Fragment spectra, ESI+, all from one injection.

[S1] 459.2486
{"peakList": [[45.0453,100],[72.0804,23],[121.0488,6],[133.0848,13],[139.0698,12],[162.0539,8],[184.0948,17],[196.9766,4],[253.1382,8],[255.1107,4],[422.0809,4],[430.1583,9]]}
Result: Unknown.

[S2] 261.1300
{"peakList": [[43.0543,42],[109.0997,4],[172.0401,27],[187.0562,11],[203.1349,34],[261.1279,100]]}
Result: No confident match or formula.

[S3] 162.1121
{"peakList": [[41.0391,3],[43.0186,61,"C2H3O+"],[57.0340,14,"C3H5O+"],[59.0733,4],[60.0814,95,"C3H10N+"],[85.0287,72,"C4H5O2+ (loss of C3H11NO)"],[102.0914,42,"C5H12NO+ (loss of C2H4O2)"],[103.0392,100,"C4H7O3+ (loss of C3H9N)"],[162.1122,51,"C7H16NO3+ (precursor)"]]}
Result: Composition C7H16NO3+; not identified further. Class: Organonitrogen compounds. Estimated probability 1.00.

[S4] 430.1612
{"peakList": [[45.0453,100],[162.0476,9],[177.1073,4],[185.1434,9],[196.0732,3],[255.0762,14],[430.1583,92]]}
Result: No confident match or formula.

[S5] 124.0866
{"peakList": [[42.0340,53,"C2H4N+ (loss of C4H6N2)"],[66.0331,2],[79.0152,3],[83.0608,44,"C4H7N2+ (loss of C2H3N)"],[96.0808,7],[107.0591,15],[124.0865,100,"C6H10N3+ (precursor)"]]}
Result: Composition C6H10N3+; not identified further. Estimated probability 1.00.

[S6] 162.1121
{"peakList": [[41.0393,4],[43.0186,55,"C2H3O+"],[57.0339,12,"C3H5O+"],[58.0655,3],[59.0734,3],[60.0815,97,"C3H10N+"],[85.0287,68,"C4H5O2+ (loss of C3H11NO)"],[102.0914,42,"C5H12NO+ (loss of C2H4O2)"],[103.0392,100,"C4H7O3+ (loss of C3H9N)"],[162.1123,55,"C7H16NO3+ (precursor)"]]}
Result: Composition C7H16NO3+; not identified further. Class: Organonitrogen compounds. Estimated probability 1.00.

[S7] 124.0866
{"peakList": [[42.0338,24,"C2H4N+ (loss of C4H6N2)"],[56.0585,6],[67.0550,4,"C5H7+ (loss of CH3N3)"],[81.0690,7],[83.0611,52,"C4H7N2+ (loss of C2H3N)"],[97.0821,2],[104.0568,6],[107.0584,10],[124.0860,100,"C6H10N3+ (precursor)"]]}
Result: Composition C6H10N3+; not identified further. Estimated probability 1.00.

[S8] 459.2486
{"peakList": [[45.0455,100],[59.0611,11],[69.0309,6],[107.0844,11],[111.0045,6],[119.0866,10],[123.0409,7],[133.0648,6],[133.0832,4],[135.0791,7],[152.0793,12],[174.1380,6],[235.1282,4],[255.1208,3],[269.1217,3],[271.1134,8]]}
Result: No annotation.

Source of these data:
Source: Homo sapiens
Instrument: 6545 Q-TOF LC/MS
Study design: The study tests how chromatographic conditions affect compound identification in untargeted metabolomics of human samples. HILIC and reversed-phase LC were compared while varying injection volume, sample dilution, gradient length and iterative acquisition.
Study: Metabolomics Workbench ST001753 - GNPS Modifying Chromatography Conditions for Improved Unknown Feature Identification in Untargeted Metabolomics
